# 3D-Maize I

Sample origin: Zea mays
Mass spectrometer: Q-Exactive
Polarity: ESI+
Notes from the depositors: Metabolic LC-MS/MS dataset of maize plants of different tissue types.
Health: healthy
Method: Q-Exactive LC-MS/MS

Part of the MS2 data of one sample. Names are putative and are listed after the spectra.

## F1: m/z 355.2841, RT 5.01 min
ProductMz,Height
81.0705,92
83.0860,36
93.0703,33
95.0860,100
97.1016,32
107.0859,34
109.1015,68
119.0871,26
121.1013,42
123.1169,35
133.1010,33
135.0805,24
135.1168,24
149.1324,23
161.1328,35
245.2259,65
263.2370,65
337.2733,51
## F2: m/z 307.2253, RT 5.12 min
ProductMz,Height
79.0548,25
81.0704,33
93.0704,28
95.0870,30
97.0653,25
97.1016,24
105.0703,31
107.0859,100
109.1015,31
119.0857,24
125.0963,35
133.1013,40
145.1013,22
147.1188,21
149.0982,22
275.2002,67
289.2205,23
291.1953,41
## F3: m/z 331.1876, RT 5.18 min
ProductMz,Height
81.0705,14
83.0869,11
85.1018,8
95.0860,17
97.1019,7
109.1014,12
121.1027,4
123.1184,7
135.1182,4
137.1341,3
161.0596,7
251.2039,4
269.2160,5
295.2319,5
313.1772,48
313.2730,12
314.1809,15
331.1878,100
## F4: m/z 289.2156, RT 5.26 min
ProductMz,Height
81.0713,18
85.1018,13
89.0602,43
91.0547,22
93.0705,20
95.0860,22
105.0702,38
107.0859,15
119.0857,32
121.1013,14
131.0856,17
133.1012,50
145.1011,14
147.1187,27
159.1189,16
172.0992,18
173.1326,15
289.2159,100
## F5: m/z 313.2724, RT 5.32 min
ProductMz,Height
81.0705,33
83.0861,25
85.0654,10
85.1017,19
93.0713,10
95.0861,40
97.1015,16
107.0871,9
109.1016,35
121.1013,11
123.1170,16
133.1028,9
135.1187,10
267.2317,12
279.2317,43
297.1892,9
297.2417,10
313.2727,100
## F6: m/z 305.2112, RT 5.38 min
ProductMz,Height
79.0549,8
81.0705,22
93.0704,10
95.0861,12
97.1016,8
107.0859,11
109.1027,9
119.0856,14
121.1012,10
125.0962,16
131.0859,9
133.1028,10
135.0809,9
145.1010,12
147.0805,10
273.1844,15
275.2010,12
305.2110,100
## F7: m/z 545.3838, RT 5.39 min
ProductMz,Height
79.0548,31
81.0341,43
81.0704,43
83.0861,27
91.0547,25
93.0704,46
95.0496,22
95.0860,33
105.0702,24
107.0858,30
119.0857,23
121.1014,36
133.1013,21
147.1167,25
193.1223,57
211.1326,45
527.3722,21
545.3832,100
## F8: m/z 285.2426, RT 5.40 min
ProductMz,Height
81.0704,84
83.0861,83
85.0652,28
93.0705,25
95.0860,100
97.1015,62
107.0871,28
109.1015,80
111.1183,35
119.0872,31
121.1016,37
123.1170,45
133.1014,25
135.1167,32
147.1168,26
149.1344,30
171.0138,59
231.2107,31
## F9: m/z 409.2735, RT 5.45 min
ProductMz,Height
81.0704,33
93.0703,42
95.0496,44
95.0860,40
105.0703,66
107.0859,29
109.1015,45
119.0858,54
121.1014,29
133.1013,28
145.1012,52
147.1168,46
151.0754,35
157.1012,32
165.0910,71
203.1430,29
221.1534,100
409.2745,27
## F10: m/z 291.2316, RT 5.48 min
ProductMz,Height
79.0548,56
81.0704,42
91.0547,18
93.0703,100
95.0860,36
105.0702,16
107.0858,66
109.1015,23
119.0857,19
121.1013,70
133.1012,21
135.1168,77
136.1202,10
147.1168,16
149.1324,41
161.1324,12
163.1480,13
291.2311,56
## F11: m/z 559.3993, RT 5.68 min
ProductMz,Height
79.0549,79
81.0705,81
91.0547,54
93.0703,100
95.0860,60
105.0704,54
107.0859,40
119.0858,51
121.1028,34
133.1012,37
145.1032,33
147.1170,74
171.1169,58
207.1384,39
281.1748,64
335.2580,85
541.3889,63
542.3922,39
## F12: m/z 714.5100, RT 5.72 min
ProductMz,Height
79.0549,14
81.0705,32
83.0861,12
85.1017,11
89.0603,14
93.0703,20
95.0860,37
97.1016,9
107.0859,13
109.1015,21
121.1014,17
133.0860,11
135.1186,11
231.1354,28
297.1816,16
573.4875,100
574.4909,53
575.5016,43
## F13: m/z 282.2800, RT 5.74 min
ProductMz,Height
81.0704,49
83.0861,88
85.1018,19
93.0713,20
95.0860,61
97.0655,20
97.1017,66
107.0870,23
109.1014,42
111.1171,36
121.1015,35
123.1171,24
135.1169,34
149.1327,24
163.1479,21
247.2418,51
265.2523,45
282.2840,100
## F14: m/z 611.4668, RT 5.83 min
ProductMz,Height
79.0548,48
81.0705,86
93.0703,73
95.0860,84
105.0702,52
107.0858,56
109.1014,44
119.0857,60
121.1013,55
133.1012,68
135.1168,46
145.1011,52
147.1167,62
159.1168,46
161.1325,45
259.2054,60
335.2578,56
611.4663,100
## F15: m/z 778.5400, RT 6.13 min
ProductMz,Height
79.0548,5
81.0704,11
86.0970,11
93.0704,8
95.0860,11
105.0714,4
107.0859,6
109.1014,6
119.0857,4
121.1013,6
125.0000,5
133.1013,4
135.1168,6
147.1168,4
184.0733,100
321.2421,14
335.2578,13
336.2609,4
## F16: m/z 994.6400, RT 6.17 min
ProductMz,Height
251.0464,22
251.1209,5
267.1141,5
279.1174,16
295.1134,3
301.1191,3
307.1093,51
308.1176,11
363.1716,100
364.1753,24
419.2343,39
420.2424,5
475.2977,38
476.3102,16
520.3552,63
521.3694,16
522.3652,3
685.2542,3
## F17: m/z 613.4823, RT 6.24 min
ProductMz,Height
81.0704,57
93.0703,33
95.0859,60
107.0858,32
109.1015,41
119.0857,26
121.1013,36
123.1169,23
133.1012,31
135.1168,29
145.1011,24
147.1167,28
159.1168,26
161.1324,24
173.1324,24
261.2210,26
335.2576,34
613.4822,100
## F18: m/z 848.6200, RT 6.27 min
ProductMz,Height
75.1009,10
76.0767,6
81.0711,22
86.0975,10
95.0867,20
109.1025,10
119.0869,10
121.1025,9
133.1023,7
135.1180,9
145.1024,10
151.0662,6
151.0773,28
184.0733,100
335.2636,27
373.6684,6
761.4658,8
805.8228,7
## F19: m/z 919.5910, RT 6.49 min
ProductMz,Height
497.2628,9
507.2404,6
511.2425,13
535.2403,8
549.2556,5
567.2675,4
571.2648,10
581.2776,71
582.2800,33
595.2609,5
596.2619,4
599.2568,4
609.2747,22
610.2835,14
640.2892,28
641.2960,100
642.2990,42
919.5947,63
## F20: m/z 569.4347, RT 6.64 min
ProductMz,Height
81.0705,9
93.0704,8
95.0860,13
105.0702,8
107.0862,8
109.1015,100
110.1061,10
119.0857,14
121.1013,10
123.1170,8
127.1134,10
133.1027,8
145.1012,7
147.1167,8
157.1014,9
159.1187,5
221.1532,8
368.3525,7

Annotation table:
F1 (355.2841): Tentative: MG 18:2 (C21H38O4, [M+H]+). Belongs to monoacylglycerol.
F2 (307.2253): Ion formula C19H31O3+; adduct and structure open.
F3 (331.1876): Assigned ions: 313.1772 C18H26NaO3+, 109.1014 C8H13+, 95.0860 C7H11+, 81.0705 C6H9+. Likely formula C18H28O4 ([M+Na]+, ion C18H28NaO4+). (p = 0.95)
F4 (289.2156): Ion formula C19H29O2+; adduct and structure open. (p = 0.99)
F5 (313.2724): Ion formula C19H37O3+; adduct and structure open. (p = 1.00)
F6 (305.2112): Ion formula C19H29O3+; adduct and structure open.
F7 (545.3838): Ion formula C33H53O6+; adduct and structure open. (p = 0.94)
F8 (285.2426): Ion formula C17H33O3+; adduct and structure open.
F9 (409.2735): Peaks explained: 221.1534 C14H21O2+, 165.0910 C10H13O2+, 147.1168 C11H15+, 145.1012 C11H13+, 119.0858 C9H11+, 105.0703 C8H9+. Ion formula C27H37O3+; adduct and structure open. Class: Prenol lipids. (p = 0.99)
F10 (291.2316): Main product ions: 135.1168 C10H15+, 121.1013 C9H13+, 107.0858 C8H11+, 93.0703 C7H9+. Ion formula C19H31O2+; adduct and structure open. Class: Fatty Acyls. (p = 1.00)
F11 (559.3993): Best ion formula, uncertain: C34H55O6+. (p = 0.81)
F12 (714.5100): Main product ions: 573.4875 C37H65O4+, 95.0860 C7H11+, 81.0705 C6H9+. Ion formula C39H73NO8P+; adduct and structure open. Class: Glycerophospholipids. (p = 0.99)
F13 (282.2800): FA 18:1 amide, C18H35NO, [M+H]+ (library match).
F14 (611.4668): Ion formula C39H63O5+; adduct and structure open.
F15 (778.5400): phosphatidylcholine; PC 36:6; C44H76NO8P; [M+H]+.
F16 (994.6400): No confident match or formula.
F17 (613.4823): Fragments: 121.1013 C9H13+, 109.1015 C8H13+, 95.0859 C7H11+, 81.0704 C6H9+. Ion formula C39H65O5+; adduct and structure open. Class: Glycerolipids. (p = 1.00)
F18 (848.6200): Formula only (level 4): ion C49H87NO8P+; adduct uncertain.
F19 (919.5910): Unknown.
F20 (569.4347): Likely formula C40H56O2 ([M+H]+, ion C40H57O2+). Class: Prenol lipids.
Structure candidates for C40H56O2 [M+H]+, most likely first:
- Zeaxanthin, CC(C=CC=C(C)C=CC1=C(C)CC(O)CC1(C)C)=CC=CC=C(C)C=CC=C(C)C=CC1=C(C)CC(O)CC1(C)C 0.30
- CC(C=CC=C(C)C=CC1=C(C)CCCC1(C)C)=CC=CC=C(C)C=CC=C(C)C1=CC2C(C)(C)CC(O)CC2(C)O1 0.05
- Cryptocapsin, CC(C=CC=C(C)C=CC(=O)C1(C)CC(O)CC1(C)C)=CC=CC=C(C)C=CC=C(C)C=CC1=C(C)CCCC1(C)C 0.04
- not listed 0.61
